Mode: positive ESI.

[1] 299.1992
strong (>30%): 187.1116 [C13H15O+ loss of C7H12O] 156.0934 [C12H12+•] 128.0628 [C10H8+•] 119.0856 [C9H11+ loss of C11H16O2] 95.0853 [C7H11+] 83.0859 [C6H11+] 81.0707 [C6H9+] 79.0536 [C6H7+] 69.0698 [C5H9+] 55.0541 [C4H7+]
ID: Ion formula C20H27O2+; adduct and structure open. (p = 0.96). RT 12.9 min.

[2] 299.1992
strong (>30%): 197.1316 [C15H17+ loss of C5H10O2] 159.1153 109.1003 [C8H13+ loss of C12H14O2] 107.0856 [C8H11+ loss of C12H16O2] 93.0698 [C7H9+] 91.0538 [C7H7+] 81.0701 [C6H9+] 79.0547 [C6H7+] 67.0553
medium (5-30%): 159.0814 [C11H11O+ loss of C9H16O]
ID: Ion formula C20H27O2+; adduct and structure open. (p = 0.99). RT 12.9 min.
Chance of each structure for C20H26O2 [M+H]+: 9% Norethynodrel, C#CC1(O)CCC2C3CCC4=C(CCC(=O)C4)C3CCC21C; 7% norethindrone, C#CC1(O)CCC2C3CC=C4CC(=O)CCC4C3CCC21C; 84% something else

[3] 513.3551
strong (>30%): 195.1377 [C12H19O2+] 191.1792 [C14H23+] 189.1637 [C14H21+] 175.1477 [C13H19+]
medium (5-30%): 221.1536 [C14H21O2+] 203.1796 [C15H23+] 203.1426 [C14H19O+] 135.1167 [C10H15+] 119.0851 [C9H11+] 95.0852 [C7H11+]
ID: C32H49O5+; most likely C32H48O5 as [M+H]+. No structure assigned. (p = 0.72). RT 12.9 min.
Chance of each structure for C32H48O5 [M+H]+: 9% CC(=O)OC1CCC2(C)C(CCC3(C)C2CCC2C4=C(C(C)C)C(=O)CC4(C(=O)O)CCC23C)C1(C)C; 5% CC(=O)OC1CCC2(C)C(CCC3(C)C2CCC2C4C(C)C5(C)OC(=O)C4(CCC23C)CC5=O)C1(C)C; 86% something else

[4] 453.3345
strong (>30%): 191.1789 [C14H23+] 189.1635 [C14H21+] 175.1471 135.1163 [C10H15+] 119.0855 [C9H11+]
medium (5-30%): 221.1542 [C14H21O2+] 203.1425 [C14H19O+] 147.1167 [C11H15+] 121.1005 93.0695 [C7H9+]
ID: Ion formula C30H45O3+; adduct and structure open. Likely class: Prenol lipids. (p = 1.00). RT 12.9 min.

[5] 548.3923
strong (>30%): 453.3362 [C30H45O3+ loss of C2H9NO3] 223.1336 [C13H19O3+] 191.1793 [C14H23+] 189.1636 [C14H21+] 175.1477 [C13H19+] 135.1152
medium (5-30%): 435.3231 221.1541 [C14H21O2+] 203.1784 195.1375 [C12H19O2+]
ID: C32H54NO6+; most likely C32H50O6 as [M+NH4]+. No structure assigned. (p = 0.97). RT 12.9 min.

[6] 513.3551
strong (>30%): 191.1795 [C14H23+] 189.1631 [C14H21+] 175.1476 [C13H19+]
medium (5-30%): 203.1790 [C15H23+] 195.1372 [C12H19O2+] 135.1163 [C10H15+] 133.0999 121.1010 119.0847 [C9H11+] 95.0851 [C7H11+]
ID: C32H49O5+; most likely C32H48O5 as [M+H]+. No structure assigned. (p = 0.72). RT 12.9 min.
Chance of each structure for C32H48O5 [M+H]+: 9% CC(=O)OC1CCC2(C)C(CCC3(C)C2CCC2C4=C(C(C)C)C(=O)CC4(C(=O)O)CCC23C)C1(C)C; 5% CC(=O)OC1CCC2(C)C(CCC3(C)C2CCC2C4C(C)C5(C)OC(=O)C4(CCC23C)CC5=O)C1(C)C; 86% something else

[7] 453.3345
strong (>30%): 191.1789 [C14H23+] 189.1634 [C14H21+] 175.1471 121.1007 119.0849 [C9H11+]
medium (5-30%): 203.1770 203.1421 135.1166 [C10H15+] 95.0849 [C7H11+] 69.0698 [C5H9+]
ID: Ion formula C30H45O3+; adduct and structure open. (p = 1.00) Co-elutes with scan 5, which gives this ion as a fragment: possibly formed in the source. RT 12.9 min.

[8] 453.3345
strong (>30%): 191.1797 [C14H23+] 189.1636 [C14H21+] 175.1480 [C13H19+] 119.0858 [C9H11+]
medium (5-30%): 217.1588 [C15H21O+] 187.1478 [C14H19+] 161.1335 [C12H17+] 121.1009 107.0861 [C8H11+] 105.0711
ID: Ion formula C30H45O3+; adduct and structure open. Likely class: Prenol lipids. (p = 1.00). RT 13.0 min.

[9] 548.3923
strong (>30%): 453.3355 [C30H45O3+ loss of C2H9NO3] 223.1343 203.1425 [C14H19O+] 191.1806 175.1475 [C13H19+] 135.1160 [C10H15+]
medium (5-30%): 221.1538 [C14H21O2+] 217.1590 [C15H21O+] 195.1388 [C12H19O2+] 189.1618
ID: C32H54NO6+; most likely C32H50O6 as [M+NH4]+. No structure assigned. (p = 0.96). RT 13.0 min.

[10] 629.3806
strong (>30%): 297.1849 [C20H25O2+] 269.1908 [C19H25O+] 255.1734 [C18H23O+] 241.1580 [C17H21O+] 239.1429 [C17H19O+] 231.1372 [C15H19O2+] 213.1292 123.1157 93.0698 [C7H9+]
medium (5-30%): 229.1221 [C15H17O2+]
ID: Ion formula C40H53O6+; adduct and structure open. (p = 0.97). RT 13.0 min.

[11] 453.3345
strong (>30%): 191.1790 [C14H23+] 189.1633 [C14H21+] 175.1467 149.1295 125.0957 [C8H13O+] 123.1165 [C9H15+] 119.0855 [C9H11+] 109.1006 [C8H13+] 105.0705 [C8H9+] 93.0693 [C7H9+]
ID: Ion formula C30H45O3+; adduct and structure open. (p = 1.00). RT 13.0 min.

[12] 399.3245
strong (>30%): 191.1783 149.1330 [C11H17+] 135.1154 121.1017 111.1170 [C8H15+] 109.1009 [C8H13+] 107.0854 [C8H11+] 95.0853 [C7H11+] 81.0699 [C6H9+] 69.0708 [C5H9+]
ID: Ion formula C27H43O2+; adduct and structure open. (p = 0.99). RT 13.0 min.
Chance of each structure for C27H44O3 [M+H-H2O]+: 19% 3-Epicabraleahydroxylactone, CC1(C2CCC3(C)C2CCC2C4(C)CCC(O)C(C)(C)C4CCC23C)CCC(=O)O1; 81% something else

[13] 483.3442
strong (>30%): 203.1804 [C15H23+] 201.1647 [C15H21+] 191.1793 [C14H23+] 145.1028 119.0864 [C9H11+] 109.1008 [C8H13+] 95.0858 [C7H11+]
medium (5-30%): 187.1497 159.1165 [C12H15+] 107.0859 [C8H11+]
ID: Precursor ion composition C31H47O4+; no structure assigned. RT 13.1 min.

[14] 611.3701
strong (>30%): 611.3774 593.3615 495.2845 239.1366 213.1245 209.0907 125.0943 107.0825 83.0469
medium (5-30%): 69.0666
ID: No annotation. RT 13.1 min.

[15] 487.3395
strong (>30%): 469.3303 [C30H45O4+ loss of H2O] 423.3249 [C29H43O2+ loss of CH2O2 + H2O]
medium (5-30%): 381.3157 [C27H41O+ loss of C3H6O4] 381.2759 137.1317 [C10H17+]
weak (<5%): 409.3109 359.2194 331.1904 135.1164 95.0850
ID: C30H47O5+; most likely C30H46O5 as [M+H]+. No structure assigned. (p = 0.93). RT 13.1 min.

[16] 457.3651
strong (>30%): 439.3596 261.1842 [C17H25O2+ loss of C13H24O] 243.1735 [C17H23O+] 137.1318 [C10H17+] 133.1001 121.1007
medium (5-30%): 273.1497 [C17H21O3+ loss of C13H28] 201.1300 189.1641 [C14H21+] 135.0790
ID: Ion formula C30H49O3+; adduct and structure open. (p = 0.99). RT 13.1 min.
Chance of each structure for C30H48O3 [M+H]+: 9% Beta-Boswellic acid, CC1CCC2(C)CCC3(C)C(=CCC4C5(C)CCC(O)C(C)(C(=O)O)C5CCC43C)C2C1C; 4% Bryonolic acid, CC1(C(=O)O)CCC2(C)CCC3(C)C4=C(CCC3(C)C2C1)C1(C)CCC(O)C(C)(C)C1CC4; 87% something else

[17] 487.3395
strong (>30%): 469.3312 [C30H45O4+ loss of H2O] 423.3257 [C29H43O2+ loss of CH2O2 + H2O]
medium (5-30%): 381.3154 [C27H41O+ loss of C3H6O4] 331.1871 137.1324 [C10H17+] 107.0850 [C8H11+] 95.0859 [C7H11+]
weak (<5%): 470.3318 409.3099 327.2711
ID: Ion formula C30H47O5+; adduct and structure open. (p = 1.00). RT 13.2 min.

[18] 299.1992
strong (>30%): 160.0873 157.0984 121.1001 119.0845 107.0844 95.0850 [C7H11+] 95.0481 81.0699 [C6H9+] 69.0698 [C5H9+] 55.0546 [C4H7+]
ID: Ion formula C20H27O2+; adduct and structure open. (p = 0.99). RT 13.2 min.

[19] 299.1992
strong (>30%): 198.1019 189.0908 [C12H13O2+ loss of C8H14] 173.0964 [C12H13O+ loss of C8H14O] 159.1171 [C12H15+ loss of C8H12O2] 131.0856 [C10H11+ loss of C10H16O2] 119.0861 [C9H11+ loss of C11H16O2] 93.0697 [C7H9+] 81.0703 [C6H9+] 79.0548 [C6H7+] 55.0185 [C3H3O+]
ID: Ion formula C20H27O2+; adduct and structure open. (p = 0.96). RT 13.2 min.

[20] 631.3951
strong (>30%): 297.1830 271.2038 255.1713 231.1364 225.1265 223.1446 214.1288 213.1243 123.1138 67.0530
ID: Unassigned. RT 13.2 min.

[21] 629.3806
strong (>30%): 297.1854 [C20H25O2+] 255.1747 [C18H23O+] 229.1225 [C15H17O2+] 123.1164 [C9H15+]
medium (5-30%): 279.1757 [C20H23O+] 241.1228 [C16H17O2+] 223.1480 [C17H19+] 213.1277 [C15H17O+] 201.1282 [C14H17O+] 69.0697 [C5H9+]
ID: Ion formula C40H53O6+; adduct and structure open. (p = 0.97). RT 13.2 min.

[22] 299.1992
strong (>30%): 158.0730 [C11H10O+•] 157.1004 [C12H13+ loss of C8H14O2] 155.0857 [C12H11+ loss of C8H16O2] 129.0701 [C10H9+ loss of C10H18O2] 119.0861 [C9H11+ loss of C11H16O2] 107.0853 [C8H11+ loss of C12H16O2] 79.0540 [C6H7+] 69.0697 [C5H9+] 67.0542 [C5H7+]
medium (5-30%): 95.0848 [C7H11+]
ID: Ion formula C20H27O2+; adduct and structure open. (p = 0.97). RT 13.2 min.

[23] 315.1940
strong (>30%): 241.1604 185.0955 [C13H13O+ loss of C7H14O2] 173.0965 [C12H13O+ loss of C8H14O2] 161.0959 [C11H13O+ loss of C9H14O2] 145.1031 137.0588 95.0868 91.0548 [C7H7+] 83.0484 [C5H7O+] 83.0102
ID: Ion formula C20H27O3+; adduct and structure open. (p = 0.99). RT 13.3 min.

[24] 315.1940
strong (>30%): 179.0869 159.0798 [C11H11O+ loss of C9H16O2] 157.0998 157.0656 [C11H9O+ loss of C9H18O2] 123.1182 119.0853 [C9H11+ loss of C11H16O3] 97.0651 [C6H9O+] 95.0849 [C7H11+] 69.0696 [C5H9+] 67.0179 [C4H3O+]
ID: Ion formula C20H27O3+; adduct and structure open. (p = 0.99). RT 13.3 min.

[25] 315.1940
strong (>30%): 205.0984 199.1108 187.1116 [C13H15O+ loss of C7H12O2] 157.0999 119.0858 [C9H11+ loss of C11H16O3] 93.0699 [C7H9+] 81.0698 [C6H9+] 79.0538 [C6H7+] 69.0695 [C5H9+] 55.0542 [C4H7+]
ID: Ion formula C20H27O3+; adduct and structure open. (p = 1.00). RT 13.3 min.

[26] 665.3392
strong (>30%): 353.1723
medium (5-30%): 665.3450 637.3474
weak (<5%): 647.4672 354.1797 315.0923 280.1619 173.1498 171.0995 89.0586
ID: No confident match or formula. RT 13.5 min.

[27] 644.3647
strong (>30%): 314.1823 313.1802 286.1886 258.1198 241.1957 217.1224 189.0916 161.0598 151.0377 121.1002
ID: No annotation. RT 13.5 min.

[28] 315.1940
strong (>30%): 121.1006 105.0697 [C8H9+] 97.1021 [C7H13+] 81.0701 [C6H9+] 69.0701 [C5H9+] 53.0388 [C4H5+]
medium (5-30%): 186.0994 159.1174 [C12H15+ loss of C8H12O3] 101.0577 69.0330 [C4H5O+]
ID: Ion formula C20H27O3+; adduct and structure open. (p = 1.00). RT 13.7 min.
Chance of each structure for C20H26O3 [M+H]+: 16% 4-Oxoretinoic acid, CC(C=CC1=C(C)C(=O)CCC1(C)C)=CC=CC(C)=CC(=O)O; 3% Jolkinolide A, CC1=C2C(=CC3C4(C)CCCC(C)(C)C4CCC34OC24)OC1=O; 3% CC1=C(CCc2ccoc2)C2(C)CCCC(C)(C)C2=COC1=O; 78% something else

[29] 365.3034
strong (>30%): 121.1007 109.1014 [C8H13+] 107.0859 [C8H11+] 97.1012 [C7H13+] 95.0860 [C7H11+] 93.0698 [C7H9+] 83.0850 [C6H11+] 81.0698 [C6H9+] 69.0695 [C5H9+] 57.0703 [C4H9+]
ID: Ion formula C23H41O3+; adduct and structure open. (p = 1.00). RT 13.7 min.

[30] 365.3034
strong (>30%): 121.1007 83.0863 [C6H11+] 81.0701 [C6H9+] 71.0856 [C5H11+] 69.0706 [C5H9+] 57.0699 [C4H9+] 55.0549 [C4H7+]
medium (5-30%): 137.0941 121.0644 [C8H9O+] 95.0867
ID: Ion formula C23H41O3+; adduct and structure open. (p = 0.98). RT 13.7 min.

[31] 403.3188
strong (>30%): 135.1166 [C10H15+] 121.1012 107.0861 [C8H11+] 97.1001 69.0692 [C5H9+]
medium (5-30%): 101.0607 [C5H9O2+] 95.0851 [C7H11+] 83.0855 [C6H11+] 57.0695 [C4H9+] 55.0547 [C4H7+]
ID: Ion formula C26H43O3+; adduct and structure open. (p = 0.93). RT 13.8 min.

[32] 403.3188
strong (>30%): 163.1480 [C12H19+] 135.1163 [C10H15+] 121.0998 107.0842 85.1013 [C6H13+] 81.0705 [C6H9+] 71.0859 [C5H11+] 57.0694 [C4H9+]
medium (5-30%): 142.0780 [C11H10+•] 97.1001
ID: Ion formula C26H43O3+; adduct and structure open. (p = 0.97). RT 13.9 min.

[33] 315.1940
strong (>30%): 259.1695 [C17H23O2+ loss of C3H4O] 199.1086 187.1128 [C13H15O+ loss of C7H12O2] 177.1243 147.1169 [C11H15+ loss of C9H12O3] 143.0830 115.0541 [C9H7+] 93.0696 [C7H9+] 67.0539 [C5H7+] 57.0700 [C4H9+]
ID: Ion formula C20H27O3+; adduct and structure open. (p = 0.98). RT 13.9 min.

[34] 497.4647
strong (>30%): 308.2958 [C20H38NO+ loss of C10H23NO2] 215.2119 [C12H27N2O+] 198.1862 [C12H24NO+] 197.2012 [C12H25N2+]
medium (5-30%): 325.3199 307.3102 [C20H39N2+ loss of C10H22O3] 163.1117 [C11H15O+] 71.0859 [C5H11+] 67.0524 45.0333 [C2H5O+]
ID: C30H61N2O3+; most likely C30H60N2O3 as [M+H]+. No structure assigned. (p = 0.95). RT 13.9 min.
Chance of each structure for C30H60N2O3 [M+H]+: 48% N-[2-(decanoylamino)ethyl]-12-hydroxyoctadecanamide, CCCCCCCCCC(=O)NCCNC(=O)CCCCCCCCCCC(O)CCCCCC; 52% something else

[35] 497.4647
strong (>30%): 308.2953 [C20H38NO+ loss of C10H23NO2] 215.2124 [C12H27N2O+] 198.1857 [C12H24NO+]
medium (5-30%): 325.3218 [C20H41N2O+ loss of C10H20O2] 307.3107 [C20H39N2+ loss of C10H22O3] 197.2010 [C12H25N2+] 187.1470 109.1005 [C8H13+] 93.0687 89.0591
ID: C30H61N2O3+; most likely C30H60N2O3 as [M+H]+. No structure assigned. (p = 0.93). RT 13.9 min.
Chance of each structure for C30H60N2O3 [M+H]+: 48% N-[2-(decanoylamino)ethyl]-12-hydroxyoctadecanamide, CCCCCCCCCC(=O)NCCNC(=O)CCCCCCCCCCC(O)CCCCCC; 52% something else

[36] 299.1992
strong (>30%): 93.0699 [C7H9+] 81.0699 [C6H9+] 79.0539 [C6H7+] 69.0703 [C5H9+]
medium (5-30%): 241.1215 [C16H17O2+ loss of C4H10] 183.1179 171.1165 [C13H15+ loss of C7H12O2] 167.0846 159.0820 85.0640 [C5H9O+]
ID: Ion formula C20H27O2+; adduct and structure open. (p = 0.91). RT 13.9 min.

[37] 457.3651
strong (>30%): 457.3687 [precursor] 439.3575 [C30H47O2+ loss of H2O] 287.2012 [C19H27O2+ loss of C11H22O] 261.1842 [C17H25O2+ loss of C13H24O] 243.1732 137.1314 123.1151 95.0854 [C7H11+] 81.0702 [C6H9+] 69.0711
ID: Ion formula C30H49O3+; adduct and structure open. (p = 0.99). RT 14.0 min.

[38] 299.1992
strong (>30%): 159.0806 [C11H11O+ loss of C9H16O] 158.0702 128.0620 [C10H8+•] 117.0691 [C9H9+ loss of C11H18O2] 107.0850 [C8H11+ loss of C12H16O2] 105.0704 [C8H9+ loss of C12H18O2] 79.0548 [C6H7+] 57.0692 [C4H9+] 55.0536 [C4H7+] 53.0376 [C4H5+]
ID: Ion formula C20H27O2+; adduct and structure open. (p = 0.97). RT 14.0 min.

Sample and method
Species: Sandwithia guyanensis
Acquired on: 6520 Quadrupole Time-of-Flight LC/MS
Preparation in this study: Bark extract fractionated chromatographically; fractions analysed by LC-MS/MS in positive mode on an Agilent 6520 QTOF.
Fraction: F5
Material: bark
Data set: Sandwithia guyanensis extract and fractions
